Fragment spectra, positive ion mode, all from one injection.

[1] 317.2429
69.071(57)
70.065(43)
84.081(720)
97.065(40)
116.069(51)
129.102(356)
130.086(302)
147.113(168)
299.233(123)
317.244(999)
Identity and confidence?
C16H33N2O4+; most likely C16H32N2O4 as [M+H]+. No structure assigned. Likely class: Carboxylic acids and derivatives. Eluted at 355 s.
Structure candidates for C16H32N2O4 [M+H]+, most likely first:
3-hydroxydecanoyl lysine, CCCCCCCC(O)CC(=O)NC(CCCCN)C(=O)O (in silico): 0.07
3-hydroxyundecanoyl ornithine, CCCCCCCCC(O)CC(=O)NC(CCCN)C(=O)O: 0.07
none of these: 0.86
Peak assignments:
317.244 C16H33N2O4+ (precursor)
299.233 C16H31N2O3+
147.113 C6H15N2O2+
130.086 C6H12NO2+
129.102 C6H13N2O+
97.065 C6H9O+
84.081 C5H10N+
70.065 C4H8N+
69.071 C5H9+

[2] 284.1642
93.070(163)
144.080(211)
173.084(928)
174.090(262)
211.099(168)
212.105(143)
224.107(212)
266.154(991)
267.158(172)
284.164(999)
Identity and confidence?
C18H22NO2+; most likely C18H21NO2 as [M+H]+. No structure assigned. Eluted at 376 s.
Peak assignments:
284.164 C18H22NO2+ (precursor)
266.154 C18H20NO+
224.107 C15H14NO+
211.099 C14H13NO+•
174.090 C11H12NO+
173.084 C11H11NO+•
144.080 C10H10N+
93.070 C7H9+

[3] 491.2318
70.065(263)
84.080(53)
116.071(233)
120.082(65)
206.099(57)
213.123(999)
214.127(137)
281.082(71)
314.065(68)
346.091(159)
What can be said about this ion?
C24H35N4O5S+; most likely C24H34N4O5S as [M+H]+. No structure assigned. Likely class: Polypeptides. Eluted at 358 s.
Structure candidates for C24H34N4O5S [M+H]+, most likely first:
CSCCC(N)C(=O)NC(Cc1ccccc1)C(=O)N1CCCC1C(=O)N1CCCC1C(=O)O (in silico): 0.21
none of these: 0.79
Peak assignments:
213.123 C10H17N2O3+
206.099 C12H16NS+
120.082 C8H10N+
116.071 C5H10NO2+
84.080 C5H10N+
70.065 C4H8N+

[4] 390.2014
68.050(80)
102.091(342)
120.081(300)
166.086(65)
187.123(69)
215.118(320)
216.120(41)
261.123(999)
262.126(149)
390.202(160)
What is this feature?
C20H28N3O5+; most likely C20H27N3O5 as [M+H]+. No structure assigned. Likely class: Carboxylic acids and derivatives. Eluted at 278 s.
Structure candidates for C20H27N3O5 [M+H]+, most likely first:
CC(CO)CC(N)C(=O)N1C=CCC1C(=O)NC(Cc1ccccc1)C(=O)O (in silico): 0.11
none of these: 0.89
Peak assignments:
390.202 C20H28N3O5+ (precursor)
261.123 C14H17N2O3+
215.118 C13H15N2O+
187.123 C12H15N2+
166.086 C9H12NO2+
120.081 C8H10N+
102.091 C5H12NO+
68.050 C4H6N+

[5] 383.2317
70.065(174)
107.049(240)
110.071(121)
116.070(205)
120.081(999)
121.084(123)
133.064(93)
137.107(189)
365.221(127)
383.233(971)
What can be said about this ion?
Formula C23H30N2O3 ([M+H]+), rings plus double bonds: 10. No structure assigned. Eluted at 302 s.
Peak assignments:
383.233 C23H31N2O3+ (precursor)
365.221 C23H29N2O2+
137.107 C8H13N2+
133.064 C9H9O+
120.081 C8H10N+
116.070 C5H10NO2+
107.049 C7H7O+
70.065 C4H8N+

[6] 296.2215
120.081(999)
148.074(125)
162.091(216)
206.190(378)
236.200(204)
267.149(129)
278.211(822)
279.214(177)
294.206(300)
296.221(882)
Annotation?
C17H30NO3+; most likely C17H29NO3 as [M+H]+. No structure assigned. Eluted at 393 s.
Peak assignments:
296.221 C17H30NO3+ (precursor)
278.211 C17H28NO2+
236.200 C15H26NO+
206.190 C14H24N+
162.091 C10H12NO+
120.081 C8H10N+

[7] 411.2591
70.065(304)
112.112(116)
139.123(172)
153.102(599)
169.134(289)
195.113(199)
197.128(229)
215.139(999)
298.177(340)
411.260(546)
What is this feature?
C20H35N4O5+; most likely C20H34N4O5 as [M+H]+. No structure assigned. Eluted at 240 s.
Peak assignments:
411.260 C20H35N4O5+ (precursor)
215.139 C10H19N2O3+
197.128 C10H17N2O2+
195.113 C10H15N2O2+
169.134 C9H17N2O+
153.102 C8H13N2O+
139.123 C8H15N2+
112.112 C7H14N+
70.065 C4H8N+

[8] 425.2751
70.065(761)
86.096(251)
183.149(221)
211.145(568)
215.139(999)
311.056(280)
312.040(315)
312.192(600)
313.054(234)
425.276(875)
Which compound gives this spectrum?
C21H37N4O5+; most likely C21H36N4O5 as [M+H]+. No structure assigned. Eluted at 230 s.
Structure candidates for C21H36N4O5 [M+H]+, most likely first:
CCC(C)C(N)C(=O)N1CCCC1C(=O)N1CCCC1C(=O)NC(C(=O)O)C(C)C (in silico): 0.07
CC(C)CC(N)C(=O)N1CCCC1C(=O)N1CCCC1C(=O)NC(C(=O)O)C(C)C (in silico): 0.06
none of these: 0.87
Peak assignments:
425.276 C21H37N4O5+ (precursor)
312.192 C15H26N3O4+
215.139 C10H19N2O3+
211.145 C11H19N2O2+
183.149 C10H19N2O+
86.096 C5H12N+
70.065 C4H8N+

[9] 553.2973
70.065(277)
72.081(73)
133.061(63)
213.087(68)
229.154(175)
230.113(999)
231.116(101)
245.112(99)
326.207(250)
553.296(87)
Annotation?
C25H41N6O8+; most likely C25H40N6O8 as [M+H]+. No structure assigned. Eluted at 267 s.
Structure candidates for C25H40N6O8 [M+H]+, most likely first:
CCC(C)C(NC(=O)C1CCC(=O)N1)C(=O)NC(C(=O)N1CCCC1C(=O)NC(CC(N)=O)C(=O)O)C(C)C (in silico): 0.16
CC(C)CC(NC(=O)C1CCC(=O)N1)C(=O)NC(C(=O)N1CCCC1C(=O)NC(CC(N)=O)C(=O)O)C(C)C (in silico): 0.03
none of these: 0.81
Peak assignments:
553.296 C25H41N6O8+ (precursor)
326.207 C16H28N3O4+
230.113 C9H16N3O4+
229.154 C11H21N2O3+
213.087 C9H13N2O4+
133.061 C4H9N2O3+
72.081 C4H10N+
70.065 C4H8N+

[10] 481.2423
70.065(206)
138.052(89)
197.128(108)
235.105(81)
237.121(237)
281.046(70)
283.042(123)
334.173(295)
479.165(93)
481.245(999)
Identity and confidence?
C24H34N4NaO5+; most likely C24H34N4O5 as [M+Na]+. No structure assigned. Eluted at 272 s.
Structure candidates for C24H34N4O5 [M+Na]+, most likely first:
CC(C)C(N)C(=O)N1CCCC1C(=O)N1CCCC1C(=O)NC(Cc1ccccc1)C(=O)O (in silico): 0.22
none of these: 0.78
Peak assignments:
481.245 C24H34N4NaO5+ (precursor)
334.173 C15H25N3NaO4+
237.121 C10H18N2NaO3+
235.105 C10H16N2NaO3+
197.128 C10H17N2O2+
138.052 C5H9NNaO2+
70.065 C4H8N+

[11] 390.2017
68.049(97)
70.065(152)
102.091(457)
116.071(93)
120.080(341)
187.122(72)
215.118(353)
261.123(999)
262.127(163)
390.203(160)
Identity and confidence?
C20H28N3O5+; most likely C20H27N3O5 as [M+H]+. No structure assigned. Eluted at 250 s.
Structure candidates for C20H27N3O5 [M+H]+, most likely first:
CC(CO)CC(N)C(=O)N1C=CCC1C(=O)NC(Cc1ccccc1)C(=O)O (in silico): 0.11
none of these: 0.89
Peak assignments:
390.203 C20H28N3O5+ (precursor)
261.123 C14H17N2O3+
215.118 C13H15N2O+
187.122 C12H15N2+
120.080 C8H10N+
116.071 C5H10NO2+
102.091 C5H12NO+
70.065 C4H8N+
68.049 C4H6N+

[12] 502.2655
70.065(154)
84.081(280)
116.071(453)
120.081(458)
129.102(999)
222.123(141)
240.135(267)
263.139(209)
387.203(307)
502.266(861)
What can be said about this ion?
C25H36N5O6+; most likely C25H35N5O6 as [M+H]+. No structure assigned. Eluted at 256 s.
Structure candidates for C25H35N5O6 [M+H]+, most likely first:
NCCCCC(NC(=O)C1CCC(=O)N1)C(=O)NC(Cc1ccccc1)C(=O)N1CCCC1C(=O)O (in silico): 0.20
none of these: 0.80
Peak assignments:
502.266 C25H36N5O6+ (precursor)
387.203 C20H27N4O4+
263.139 C14H19N2O3+
222.123 C11H16N3O2+
129.102 C6H13N2O+
120.081 C8H10N+
116.071 C5H10NO2+
84.081 C5H10N+
70.065 C4H8N+

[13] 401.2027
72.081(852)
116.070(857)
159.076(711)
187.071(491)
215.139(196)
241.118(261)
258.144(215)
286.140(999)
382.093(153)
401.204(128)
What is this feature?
C17H29N4O7+; most likely C17H28N4O7 as [M+H]+. No structure assigned. Eluted at 85 s.
Peak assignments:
401.204 C17H29N4O7+ (precursor)
286.140 C12H20N3O5+
258.144 C11H20N3O4+
241.118 C11H17N2O4+
215.139 C10H19N2O3+
187.071 C7H11N2O4+
159.076 C6H11N2O3+
116.070 C5H10NO2+
72.081 C4H10N+

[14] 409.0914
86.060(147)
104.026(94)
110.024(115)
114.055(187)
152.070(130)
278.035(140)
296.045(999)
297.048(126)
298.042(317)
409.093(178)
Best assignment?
C16H23Cl2N2O6+; most likely C16H22Cl2N2O6 as [M+H]+. No structure assigned. Eluted at 310 s.
Structure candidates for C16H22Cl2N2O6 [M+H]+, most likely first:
CC(=O)NC(C)C(=O)NC1C2CC(O)CC(O)=C2C(=O)OC1(C)C(Cl)Cl (in silico): 0.18
none of these: 0.82
Peak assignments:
409.093 C16H23Cl2N2O6+ (precursor)
296.045 C11H16Cl2NO4+
278.035 C11H14Cl2NO3+
152.070 C8H10NO2+
114.055 C5H8NO2+
110.024 C5H4NO2+
104.026 C4H7ClN+
86.060 C4H8NO+

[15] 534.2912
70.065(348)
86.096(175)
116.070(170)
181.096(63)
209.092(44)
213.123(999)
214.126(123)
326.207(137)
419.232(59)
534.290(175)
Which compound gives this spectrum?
C26H40N5O7+; most likely C26H39N5O7 as [M+H]+. No structure assigned. Eluted at 287 s.
Peak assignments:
534.290 C26H40N5O7+ (precursor)
326.207 C16H28N3O4+
213.123 C10H17N2O3+
209.092 C10H13N2O3+
116.070 C5H10NO2+
86.096 C5H12N+
70.065 C4H8N+

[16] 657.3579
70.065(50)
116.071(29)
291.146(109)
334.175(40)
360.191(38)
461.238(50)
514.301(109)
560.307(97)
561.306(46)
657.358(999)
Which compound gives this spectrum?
C31H50N6NaO8+; most likely C31H50N6O8 as [M+Na]+. No structure assigned. Another ion of the same compound would help confirm this. Eluted at 376 s.
Peak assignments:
657.358 C31H50N6NaO8+ (precursor)
360.191 C19H26N3O4+
334.175 C17H24N3O4+
291.146 C17H20N2NaO+
116.071 C5H10NO2+
70.065 C4H8N+

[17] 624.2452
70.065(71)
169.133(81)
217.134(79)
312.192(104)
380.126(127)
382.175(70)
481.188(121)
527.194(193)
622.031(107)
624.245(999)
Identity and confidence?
C29H39N5NaO7S+; most likely C29H39N5O7S as [M+Na]+. No structure assigned. Eluted at 341 s.
Structure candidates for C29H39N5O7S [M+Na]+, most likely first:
CSCCC(NC(=O)C1CCC(=O)N1)C(=O)N1CCCC1C(=O)NC(Cc1ccccc1)C(=O)N1CCCC1C(=O)O (in silico): 0.17
none of these: 0.83
Peak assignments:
624.245 C29H39N5NaO7S+ (precursor)
312.192 C15H26N3O4+
217.134 C13H17N2O+
169.133 C9H17N2O+
70.065 C4H8N+

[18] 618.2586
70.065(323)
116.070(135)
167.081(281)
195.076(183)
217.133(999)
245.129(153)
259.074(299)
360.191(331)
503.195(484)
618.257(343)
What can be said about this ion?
C29H40N5O8S+; most likely C29H39N5O8S as [M+H]+. No structure assigned. Eluted at 304 s.
Structure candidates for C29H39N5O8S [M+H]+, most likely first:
CS(=O)CCC(NC(=O)C1CCC(=O)N1)C(=O)N1CCCC1C(=O)NC(Cc1ccccc1)C(=O)N1CCCC1C(=O)O (in silico): 0.12
none of these: 0.88
Peak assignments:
618.257 C29H40N5O8S+ (precursor)
503.195 C24H31N4O6S+
245.129 C14H17N2O2+
217.133 C13H17N2O+
195.076 C9H11N2O3+
167.081 C8H11N2O2+
116.070 C5H10NO2+
70.065 C4H8N+

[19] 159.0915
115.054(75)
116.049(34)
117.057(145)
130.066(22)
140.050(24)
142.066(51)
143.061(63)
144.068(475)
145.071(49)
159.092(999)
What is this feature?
C10H11N2+; most likely C10H10N2 as [M+H]+. No structure assigned. Eluted at 299 s.
Peak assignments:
159.092 C10H11N2+ (precursor)
144.068 C9H8N2+•
143.061 C9H7N2+
142.066 C10H8N+
130.066 C9H8N+
117.057 C8H7N+•
116.049 C8H6N+
115.054 C9H7+

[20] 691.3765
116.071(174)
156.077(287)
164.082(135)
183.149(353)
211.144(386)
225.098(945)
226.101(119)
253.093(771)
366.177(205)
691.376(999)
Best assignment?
C32H51N8O9+; most likely C32H50N8O9 as [M+H]+. No structure assigned. Likely class: Polypeptides. Eluted at 313 s.
Peak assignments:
691.376 C32H51N8O9+ (precursor)
366.177 C16H24N5O5+
253.093 C10H13N4O4+
225.098 C9H13N4O3+
211.144 C11H19N2O2+
183.149 C10H19N2O+
164.082 C8H10N3O+
156.077 C6H10N3O2+
116.071 C5H10NO2+

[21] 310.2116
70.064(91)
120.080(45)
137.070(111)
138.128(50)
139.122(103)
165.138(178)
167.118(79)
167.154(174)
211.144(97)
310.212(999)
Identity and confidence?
Ion formula C16H28N3O3+; adduct and structure open. Eluted at 204 s.
Peak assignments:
310.212 C16H28N3O3+ (precursor)
211.144 C11H19N2O2+
167.154 C10H19N2+
167.118 C9H15N2O+
165.138 C10H17N2+
139.122 C8H15N2+
138.128 C9H16N+
137.070 C7H9N2O+
120.080 C8H10N+
70.064 C4H8N+

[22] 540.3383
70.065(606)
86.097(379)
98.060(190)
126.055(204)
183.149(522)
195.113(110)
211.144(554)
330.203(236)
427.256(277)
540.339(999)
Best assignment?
C26H46N5O7+; most likely C26H45N5O7 as [M+H]+. No structure assigned. Eluted at 272 s.
Structure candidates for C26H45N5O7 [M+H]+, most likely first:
CCC(C)C(N)C(=O)N1CCCC1C(=O)N1CCCC1C(=O)NC(CC(C)C)C(=O)NC(C(=O)O)C(C)O: 0.46
CCC(C)C(N)C(=O)N1CCCC1C(=O)N1CCCC1C(=O)NC(C(=O)NC(C(=O)O)C(C)O)C(C)CC (in silico): 0.04
CC(C)CC(N)C(=O)N1CCCC1C(=O)N1CCCC1C(=O)NC(CC(C)C)C(=O)NC(C(=O)O)C(C)O (in silico): 0.03
none of these: 0.47
Peak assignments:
540.339 C26H46N5O7+ (precursor)
330.203 C15H28N3O5+
211.144 C11H19N2O2+
195.113 C10H15N2O2+
183.149 C10H19N2O+
126.055 C6H8NO2+
98.060 C5H8NO+
86.097 C5H12N+
70.065 C4H8N+

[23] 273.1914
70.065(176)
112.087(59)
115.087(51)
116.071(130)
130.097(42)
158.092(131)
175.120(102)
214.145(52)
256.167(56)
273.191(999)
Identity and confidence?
C12H25N4O3+; most likely C12H24N4O3 as [M+H]+. No structure assigned. Eluted at 131 s.
Peak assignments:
273.191 C12H25N4O3+ (precursor)
158.092 C6H12N3O2+
130.097 C5H12N3O+
116.071 C5H10NO2+
115.087 C5H11N2O+
112.087 C5H10N3+
70.065 C4H8N+

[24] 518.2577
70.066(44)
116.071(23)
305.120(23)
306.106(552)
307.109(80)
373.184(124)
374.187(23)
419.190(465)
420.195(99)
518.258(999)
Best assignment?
C23H37N5NaO7+; most likely C23H37N5O7 as [M+Na]+. No structure assigned. Eluted at 291 s.
Structure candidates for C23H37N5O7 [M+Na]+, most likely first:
CCC(C)C(NC(=O)C1CCCN1C(=O)CNC(=O)C1CCC(=O)N1)C(=O)NC(C(=O)O)C(C)C (in silico): 0.15
CC(C)CC(NC(=O)C1CCCN1C(=O)CNC(=O)C1CCC(=O)N1)C(=O)NC(C(=O)O)C(C)C (in silico): 0.07
none of these: 0.78
Peak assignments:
518.258 C23H37N5NaO7+ (precursor)
419.190 C18H28N4NaO6+
373.184 C17H26N4NaO4+
306.106 C12H17N3NaO5+
116.071 C5H10NO2+
70.066 C4H8N+

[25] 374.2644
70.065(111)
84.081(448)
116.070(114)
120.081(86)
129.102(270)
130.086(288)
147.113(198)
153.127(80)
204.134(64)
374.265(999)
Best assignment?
C18H36N3O5+; most likely C18H35N3O5 as [M+H]+. No structure assigned. Eluted at 345 s.
Structure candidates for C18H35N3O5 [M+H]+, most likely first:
CCCCCCCC(O)CC(=O)NCC(=O)NC(CCCCN)C(=O)O (in silico): 0.19
none of these: 0.81
Peak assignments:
374.265 C18H36N3O5+ (precursor)
204.134 C8H18N3O3+
153.127 C10H17O+
147.113 C6H15N2O2+
130.086 C6H12NO2+
129.102 C6H13N2O+
120.081 C8H10N+
116.070 C5H10NO2+
84.081 C5H10N+
70.065 C4H8N+

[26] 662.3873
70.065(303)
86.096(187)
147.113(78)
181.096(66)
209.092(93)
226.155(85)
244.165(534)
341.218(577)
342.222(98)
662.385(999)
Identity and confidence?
Ion formula C32H52N7O8+; adduct and structure open. Eluted at 223 s.
Peak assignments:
662.385 C32H52N7O8+ (precursor)
341.218 C16H29N4O4+
244.165 C11H22N3O3+
226.155 C11H20N3O2+
209.092 C10H13N2O3+
181.096 C9H13N2O2+
147.113 C6H15N2O2+
86.096 C5H12N+
70.065 C4H8N+

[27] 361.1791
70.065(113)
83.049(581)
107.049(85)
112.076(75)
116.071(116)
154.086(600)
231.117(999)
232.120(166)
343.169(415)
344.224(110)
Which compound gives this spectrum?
C16H29N2O5S+; most likely C16H28N2O5S as [M+H]+. No structure assigned. Eluted at 369 s.
Structure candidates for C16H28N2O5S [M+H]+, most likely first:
CC(C)=CC(=O)SCCNC(=O)CCNC(=O)C(O)C(C)(C)CO: 0.30
CCC=CC(=O)N(CCC(=O)NCCS)C(=O)C(O)C(C)(C)CO: 0.04
CCC=CC(=O)SCCNC(=O)CCNC(=O)C(O)C(C)(C)CO (in silico): 0.03
none of these: 0.63
Peak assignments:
343.169 C16H27N2O4S+
231.117 C10H19N2O2S+
154.086 C8H12NO2+
116.071 C5H10NO2+
112.076 C6H10NO+
107.049 C7H7O+
83.049 C5H7O+
70.065 C4H8N+

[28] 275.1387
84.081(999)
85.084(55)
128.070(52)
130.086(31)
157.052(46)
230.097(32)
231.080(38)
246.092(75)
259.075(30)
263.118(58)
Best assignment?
Ion formula probably C15H19N2O3+. Eluted at 254 s.
Peak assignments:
128.070 C6H10NO2+
84.081 C5H10N+

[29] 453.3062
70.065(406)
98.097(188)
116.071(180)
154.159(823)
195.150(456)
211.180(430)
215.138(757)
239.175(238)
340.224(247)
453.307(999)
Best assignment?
C23H41N4O5+; most likely C23H40N4O5 as [M+H]+. No structure assigned. Eluted at 321 s.
Peak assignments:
453.307 C23H41N4O5+ (precursor)
239.175 C13H23N2O2+
215.138 C10H19N2O3+
211.180 C12H23N2O+
195.150 C11H19N2O+
154.159 C10H20N+
116.071 C5H10NO2+
98.097 C6H12N+
70.065 C4H8N+

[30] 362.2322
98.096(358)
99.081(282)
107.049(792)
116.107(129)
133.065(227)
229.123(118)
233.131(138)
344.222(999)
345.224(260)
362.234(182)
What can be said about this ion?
C21H32NO4+; most likely C21H31NO4 as [M+H]+. No structure assigned. Eluted at 380 s.
Peak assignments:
362.234 C21H32NO4+ (precursor)
344.222 C21H30NO3+
229.123 C15H17O2+
133.065 C9H9O+
116.107 C6H14NO+
107.049 C7H7O+
99.081 C6H11O+
98.096 C6H12N+

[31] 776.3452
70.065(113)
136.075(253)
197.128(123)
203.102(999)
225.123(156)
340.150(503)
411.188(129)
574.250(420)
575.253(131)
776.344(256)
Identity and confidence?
C35H50N7O13+; most likely C35H49N7O13 as [M+H]+. No structure assigned. Likely class: Polypeptides. Eluted at 296 s.
Structure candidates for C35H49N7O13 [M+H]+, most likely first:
CC(C)CC(NC(=O)C1CCC(=O)N1)C(=O)NC(CC(=O)O)C(=O)NC(C)C(=O)NC(Cc1ccc(O)cc1)C(=O)N1CCCC1C(=O)NC(CO)C(=O)O (in silico): 0.15
none of these: 0.85
Peak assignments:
776.344 C35H50N7O13+ (precursor)
411.188 C18H27N4O7+
340.150 C15H22N3O6+
225.123 C11H17N2O3+
203.102 C8H15N2O4+
197.128 C10H17N2O2+
136.075 C8H10NO+
70.065 C4H8N+

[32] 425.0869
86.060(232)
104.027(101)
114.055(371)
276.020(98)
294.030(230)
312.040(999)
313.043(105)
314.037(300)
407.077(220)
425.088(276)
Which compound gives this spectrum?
Ion formula C16H23Cl2N2O7+; adduct and structure open. Eluted at 273 s.
Peak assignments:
425.088 C16H23Cl2N2O7+ (precursor)
407.077 C16H21Cl2N2O6+
312.040 C11H16Cl2NO5+
294.030 C11H14Cl2NO4+
114.055 C5H8NO2+
104.027 C4H7ClN+
86.060 C4H8NO+

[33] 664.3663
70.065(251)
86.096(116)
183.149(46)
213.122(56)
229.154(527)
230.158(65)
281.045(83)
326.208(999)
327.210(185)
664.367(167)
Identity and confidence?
C31H50N7O9+; most likely C31H49N7O9 as [M+H]+. No structure assigned. Eluted at 347 s.
Peak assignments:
664.367 C31H50N7O9+ (precursor)
229.154 C11H21N2O3+
183.149 C10H19N2O+
86.096 C5H12N+
70.065 C4H8N+

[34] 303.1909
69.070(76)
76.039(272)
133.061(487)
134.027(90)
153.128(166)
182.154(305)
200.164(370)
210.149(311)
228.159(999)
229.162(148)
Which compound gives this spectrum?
C14H27N2O5+; most likely C14H26N2O5 as [M+H]+. No structure assigned. Eluted at 403 s.
Structure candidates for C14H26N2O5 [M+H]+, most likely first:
CCCCCCCC(O)CC(=O)NCC(=O)NCC(=O)O (in silico): 0.21
none of these: 0.79
Peak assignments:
228.159 C12H22NO3+
210.149 C12H20NO2+
200.164 C11H22NO2+
182.154 C11H20NO+
153.128 C10H17O+
133.061 C4H9N2O3+
76.039 C2H6NO2+
69.070 C5H9+

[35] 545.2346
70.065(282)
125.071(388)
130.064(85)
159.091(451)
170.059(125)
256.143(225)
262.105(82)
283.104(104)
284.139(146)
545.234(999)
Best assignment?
C25H33N6O8+; most likely C25H32N6O8 as [M+H]+. No structure assigned. Eluted at 91 s.
Structure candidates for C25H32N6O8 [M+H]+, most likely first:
NC(=O)CCC(NC(=O)C(CC(=O)O)NC(=O)C(Cc1c[nH]c2ccccc12)NC(=O)C1CCCN1)C(=O)O (in silico): 0.22
none of these: 0.78
Peak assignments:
545.234 C25H33N6O8+ (precursor)
284.139 C16H18N3O2+
283.104 C11H15N4O5+
256.143 C15H18N3O+
170.059 C11H8NO+
159.091 C10H11N2+
130.064 C9H8N+
125.071 C6H9N2O+
70.065 C4H8N+

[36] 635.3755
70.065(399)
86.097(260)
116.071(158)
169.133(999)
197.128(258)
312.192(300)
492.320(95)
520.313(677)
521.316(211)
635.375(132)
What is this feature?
C31H51N6O8+; most likely C31H50N6O8 as [M+H]+. No structure assigned. Eluted at 376 s.
Peak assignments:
635.375 C31H51N6O8+ (precursor)
520.313 C26H42N5O6+
312.192 C15H26N3O4+
197.128 C10H17N2O2+
169.133 C9H17N2O+
116.071 C5H10NO2+
86.097 C5H12N+
70.065 C4H8N+

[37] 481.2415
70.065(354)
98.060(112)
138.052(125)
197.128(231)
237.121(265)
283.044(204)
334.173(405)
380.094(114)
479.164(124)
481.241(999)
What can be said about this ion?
C24H34N4NaO5+; most likely C24H34N4O5 as [M+Na]+. No structure assigned. Likely class: Polypeptides. Eluted at 243 s.
Structure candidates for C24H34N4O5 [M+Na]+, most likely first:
CC(C)C(N)C(=O)N1CCCC1C(=O)N1CCCC1C(=O)NC(Cc1ccccc1)C(=O)O (in silico): 0.22
none of these: 0.78
Peak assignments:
481.241 C24H34N4NaO5+ (precursor)
334.173 C15H25N3NaO4+
283.044 C11H8N4NaO4+
237.121 C10H18N2NaO3+
197.128 C10H17N2O2+
138.052 C5H9NNaO2+
98.060 C5H8NO+
70.065 C4H8N+

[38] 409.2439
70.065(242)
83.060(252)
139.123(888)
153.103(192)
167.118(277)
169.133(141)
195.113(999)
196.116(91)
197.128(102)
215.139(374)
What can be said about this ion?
C20H33N4O5+; most likely C20H32N4O5 as [M+H]+. No structure assigned. Eluted at 245 s.
Structure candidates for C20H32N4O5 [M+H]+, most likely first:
CC(C)C(NC(=O)C1CCCN1C(=O)C1CCCN1C(=O)C1CCCN1)C(=O)O (in silico): 0.07
CC(C)C(NC(=O)C1CCCN1C(=O)C1CCCN1)C(=O)N1CCCC1C(=O)O (in silico): 0.05
none of these: 0.88
Peak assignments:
215.139 C10H19N2O3+
197.128 C10H17N2O2+
195.113 C10H15N2O2+
169.133 C9H17N2O+
167.118 C9H15N2O+
153.103 C8H13N2O+
139.123 C8H15N2+
83.060 C4H7N2+
70.065 C4H8N+

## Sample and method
Sample origin: Burkholderia
Mass spectrometer: impact
Medium: LB
Extract: solid-phase extraction
Time: 48 h
Strain: Burkholderia multivorans CF-1
Dataset: Burkholderia trimethoprim LB
Repository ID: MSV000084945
